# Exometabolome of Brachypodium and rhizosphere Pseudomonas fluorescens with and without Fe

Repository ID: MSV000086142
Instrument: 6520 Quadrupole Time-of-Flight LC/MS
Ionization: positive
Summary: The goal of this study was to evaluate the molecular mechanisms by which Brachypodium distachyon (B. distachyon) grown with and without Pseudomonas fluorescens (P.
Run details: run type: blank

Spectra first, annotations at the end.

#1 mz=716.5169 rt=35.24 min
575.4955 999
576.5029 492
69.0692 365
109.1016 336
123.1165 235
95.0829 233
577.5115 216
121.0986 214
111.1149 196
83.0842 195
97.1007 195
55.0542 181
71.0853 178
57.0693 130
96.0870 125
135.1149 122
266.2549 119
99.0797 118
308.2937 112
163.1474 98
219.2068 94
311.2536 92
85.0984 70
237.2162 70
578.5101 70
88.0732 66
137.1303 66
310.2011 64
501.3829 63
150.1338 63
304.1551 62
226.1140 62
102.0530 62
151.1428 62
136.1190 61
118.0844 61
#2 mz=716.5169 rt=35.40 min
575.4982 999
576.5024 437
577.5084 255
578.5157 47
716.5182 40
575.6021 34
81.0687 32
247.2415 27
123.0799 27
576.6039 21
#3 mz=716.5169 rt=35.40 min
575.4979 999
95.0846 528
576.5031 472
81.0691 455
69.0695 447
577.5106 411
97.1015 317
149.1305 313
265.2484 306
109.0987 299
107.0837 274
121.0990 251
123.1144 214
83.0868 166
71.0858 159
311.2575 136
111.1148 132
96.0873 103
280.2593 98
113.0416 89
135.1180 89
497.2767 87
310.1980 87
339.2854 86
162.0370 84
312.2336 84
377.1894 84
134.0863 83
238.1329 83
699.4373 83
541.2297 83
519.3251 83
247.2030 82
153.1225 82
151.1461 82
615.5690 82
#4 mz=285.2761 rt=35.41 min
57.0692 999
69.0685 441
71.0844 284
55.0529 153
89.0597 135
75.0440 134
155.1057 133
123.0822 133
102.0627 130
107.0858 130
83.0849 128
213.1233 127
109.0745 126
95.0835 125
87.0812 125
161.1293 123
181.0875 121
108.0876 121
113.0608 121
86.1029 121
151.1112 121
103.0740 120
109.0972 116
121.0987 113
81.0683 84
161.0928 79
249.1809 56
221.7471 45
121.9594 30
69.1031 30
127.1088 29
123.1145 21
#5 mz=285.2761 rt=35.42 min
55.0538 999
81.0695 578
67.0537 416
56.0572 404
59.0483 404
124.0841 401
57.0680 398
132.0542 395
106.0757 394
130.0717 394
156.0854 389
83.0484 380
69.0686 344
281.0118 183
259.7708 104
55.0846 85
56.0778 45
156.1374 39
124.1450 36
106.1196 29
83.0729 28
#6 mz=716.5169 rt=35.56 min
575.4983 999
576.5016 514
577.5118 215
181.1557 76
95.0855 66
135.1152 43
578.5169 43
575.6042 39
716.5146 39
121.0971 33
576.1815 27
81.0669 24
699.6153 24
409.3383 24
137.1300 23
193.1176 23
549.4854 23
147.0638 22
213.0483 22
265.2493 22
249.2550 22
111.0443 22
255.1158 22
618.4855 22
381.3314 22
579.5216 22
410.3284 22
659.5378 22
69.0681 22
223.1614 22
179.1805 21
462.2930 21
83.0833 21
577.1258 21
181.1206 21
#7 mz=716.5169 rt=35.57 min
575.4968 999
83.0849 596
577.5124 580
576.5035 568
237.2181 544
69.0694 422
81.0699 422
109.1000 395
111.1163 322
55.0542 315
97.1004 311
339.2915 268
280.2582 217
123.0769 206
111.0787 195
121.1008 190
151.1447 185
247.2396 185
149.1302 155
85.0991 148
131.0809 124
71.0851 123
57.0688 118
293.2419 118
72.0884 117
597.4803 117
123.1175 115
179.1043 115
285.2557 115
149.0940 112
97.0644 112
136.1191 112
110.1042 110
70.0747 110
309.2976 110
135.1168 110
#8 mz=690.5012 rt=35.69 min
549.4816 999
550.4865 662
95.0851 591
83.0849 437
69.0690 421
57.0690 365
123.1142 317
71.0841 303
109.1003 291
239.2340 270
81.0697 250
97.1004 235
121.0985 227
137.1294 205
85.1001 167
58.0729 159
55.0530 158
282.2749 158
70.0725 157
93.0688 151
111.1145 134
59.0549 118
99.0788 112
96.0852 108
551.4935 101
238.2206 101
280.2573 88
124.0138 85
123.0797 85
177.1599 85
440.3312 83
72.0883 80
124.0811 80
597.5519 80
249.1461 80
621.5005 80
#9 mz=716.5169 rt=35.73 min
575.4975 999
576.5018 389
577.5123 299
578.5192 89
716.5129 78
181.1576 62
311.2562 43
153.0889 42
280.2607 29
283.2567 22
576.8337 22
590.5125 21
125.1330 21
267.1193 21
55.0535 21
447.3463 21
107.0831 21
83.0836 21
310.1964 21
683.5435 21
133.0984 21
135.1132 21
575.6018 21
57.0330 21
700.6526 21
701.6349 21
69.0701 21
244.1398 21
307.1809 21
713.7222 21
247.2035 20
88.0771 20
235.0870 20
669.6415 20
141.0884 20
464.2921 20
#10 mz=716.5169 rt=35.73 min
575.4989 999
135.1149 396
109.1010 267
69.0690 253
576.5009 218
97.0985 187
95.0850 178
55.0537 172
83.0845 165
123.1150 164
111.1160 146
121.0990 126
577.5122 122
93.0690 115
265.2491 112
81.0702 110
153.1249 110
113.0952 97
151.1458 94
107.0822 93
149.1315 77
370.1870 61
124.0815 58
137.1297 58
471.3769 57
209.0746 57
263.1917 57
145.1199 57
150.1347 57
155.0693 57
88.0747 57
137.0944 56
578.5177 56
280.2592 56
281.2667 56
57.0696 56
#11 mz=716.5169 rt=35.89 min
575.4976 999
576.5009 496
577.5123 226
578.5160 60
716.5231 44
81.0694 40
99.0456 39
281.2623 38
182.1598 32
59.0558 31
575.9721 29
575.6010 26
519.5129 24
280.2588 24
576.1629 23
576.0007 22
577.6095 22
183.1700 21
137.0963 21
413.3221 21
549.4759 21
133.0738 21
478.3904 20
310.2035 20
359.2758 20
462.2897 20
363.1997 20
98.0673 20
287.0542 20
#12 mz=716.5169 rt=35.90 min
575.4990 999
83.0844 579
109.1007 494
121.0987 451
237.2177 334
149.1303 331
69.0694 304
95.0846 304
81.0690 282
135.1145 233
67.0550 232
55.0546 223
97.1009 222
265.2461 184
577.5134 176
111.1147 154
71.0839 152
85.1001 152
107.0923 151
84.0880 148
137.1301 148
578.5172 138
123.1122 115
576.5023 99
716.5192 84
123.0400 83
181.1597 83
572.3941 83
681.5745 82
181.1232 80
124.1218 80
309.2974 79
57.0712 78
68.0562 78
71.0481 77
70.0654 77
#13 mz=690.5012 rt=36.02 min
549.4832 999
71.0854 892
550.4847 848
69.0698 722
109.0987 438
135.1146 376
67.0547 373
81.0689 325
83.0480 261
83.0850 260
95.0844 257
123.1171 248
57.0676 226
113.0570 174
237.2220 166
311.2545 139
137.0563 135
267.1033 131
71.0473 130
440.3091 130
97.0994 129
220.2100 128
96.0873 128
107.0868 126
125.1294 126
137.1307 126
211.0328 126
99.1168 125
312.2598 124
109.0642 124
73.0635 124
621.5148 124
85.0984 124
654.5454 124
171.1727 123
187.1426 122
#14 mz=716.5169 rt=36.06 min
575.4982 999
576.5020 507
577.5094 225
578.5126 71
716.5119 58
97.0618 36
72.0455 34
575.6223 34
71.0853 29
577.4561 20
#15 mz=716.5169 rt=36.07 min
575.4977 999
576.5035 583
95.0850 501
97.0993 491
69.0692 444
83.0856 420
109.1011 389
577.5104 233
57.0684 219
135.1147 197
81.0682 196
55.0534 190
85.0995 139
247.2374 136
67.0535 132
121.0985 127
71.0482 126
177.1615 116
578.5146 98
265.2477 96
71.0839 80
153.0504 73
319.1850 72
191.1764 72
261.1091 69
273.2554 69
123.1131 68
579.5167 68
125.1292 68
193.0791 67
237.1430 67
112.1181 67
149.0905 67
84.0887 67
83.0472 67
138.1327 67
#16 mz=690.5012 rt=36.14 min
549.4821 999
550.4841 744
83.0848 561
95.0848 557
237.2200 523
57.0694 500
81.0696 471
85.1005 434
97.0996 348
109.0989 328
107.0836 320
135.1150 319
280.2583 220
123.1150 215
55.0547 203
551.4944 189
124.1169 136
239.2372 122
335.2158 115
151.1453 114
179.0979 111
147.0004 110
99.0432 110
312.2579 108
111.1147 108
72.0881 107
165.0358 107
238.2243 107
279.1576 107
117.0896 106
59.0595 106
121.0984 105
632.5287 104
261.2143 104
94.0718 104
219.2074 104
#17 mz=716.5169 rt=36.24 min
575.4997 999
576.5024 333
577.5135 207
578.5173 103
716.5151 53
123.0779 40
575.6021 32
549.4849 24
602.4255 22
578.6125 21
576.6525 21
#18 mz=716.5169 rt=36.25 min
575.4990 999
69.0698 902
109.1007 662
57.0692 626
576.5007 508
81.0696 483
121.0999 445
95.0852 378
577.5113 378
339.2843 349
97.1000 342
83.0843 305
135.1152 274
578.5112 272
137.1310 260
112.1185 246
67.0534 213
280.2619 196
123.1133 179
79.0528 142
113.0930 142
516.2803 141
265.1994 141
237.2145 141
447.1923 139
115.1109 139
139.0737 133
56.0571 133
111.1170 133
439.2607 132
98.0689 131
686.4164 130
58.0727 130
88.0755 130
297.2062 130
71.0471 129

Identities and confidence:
1 (716.5169): PE 34:2, C39H74NO8P, [M+H]+; phosphatidylethanolamine by its class-specific fragments.
2 (716.5169): Level 3: PE 34:2 | C39H74NO8P | [M+H]+. Only the total of carbons and double bonds is known.
3 (716.5169): Fragments are those of a phosphatidylethanolamine. Mass fits PE 34:2, C39H74NO8P, as [M+H]+. Only the total of carbons and double bonds is known.
4 (285.2761): Composition C18H37O2+; not identified further.
Ranked candidates for C18H36O2 [M+H]+: 9% stearic acid, CCCCCCCCCCCCCCCCCC(=O)O | 91% none of these
5 (285.2761): Composition C18H37O2+; not identified further.
Ranked candidates for C18H36O2 [M+H]+: 25% stearic acid, CCCCCCCCCCCCCCCCCC(=O)O | 75% none of these
6 (716.5169): PE 34:2, C39H74NO8P, [M+H]+; phosphatidylethanolamine by its class-specific fragments.
7 (716.5169): PE 34:2, C39H74NO8P, [M+H]+; phosphatidylethanolamine by its class-specific fragments.
8 (690.5012): [M+H]+ of PE 32:1, C37H72NO8P (rule-based lipid annotation).
9 (716.5169): [M+H]+ of PE 34:2, C39H74NO8P (rule-based lipid annotation).
10 (716.5169): PE 34:2, C39H74NO8P, [M+H]+; phosphatidylethanolamine by its class-specific fragments. Only the total of carbons and double bonds is known.
11 (716.5169): Lipid: PE 34:2 (C39H74NO8P, [M+H]+). Only the total of carbons and double bonds is known.
12 (716.5169): [M+H]+ of PE 34:2, C39H74NO8P (rule-based lipid annotation).
13 (690.5012): [M+H]+ of PE 32:1, C37H72NO8P (rule-based lipid annotation). Only the total of carbons and double bonds is known.
14 (716.5169): Fragments are those of a phosphatidylethanolamine. Mass fits PE 34:2, C39H74NO8P, as [M+H]+. Only the total of carbons and double bonds is known.
15 (716.5169): Level 3: PE 34:2 | C39H74NO8P | [M+H]+. Sum composition; the individual chains are not resolved.
16 (690.5012): Fragments are those of a phosphatidylethanolamine. Mass fits PE 32:1, C37H72NO8P, as [M+H]+.
17 (716.5169): Fragments are those of a phosphatidylethanolamine. Mass fits PE 34:2, C39H74NO8P, as [M+H]+. Sum composition; the individual chains are not resolved.
18 (716.5169): [M+H]+ of PE 34:2, C39H74NO8P (rule-based lipid annotation).
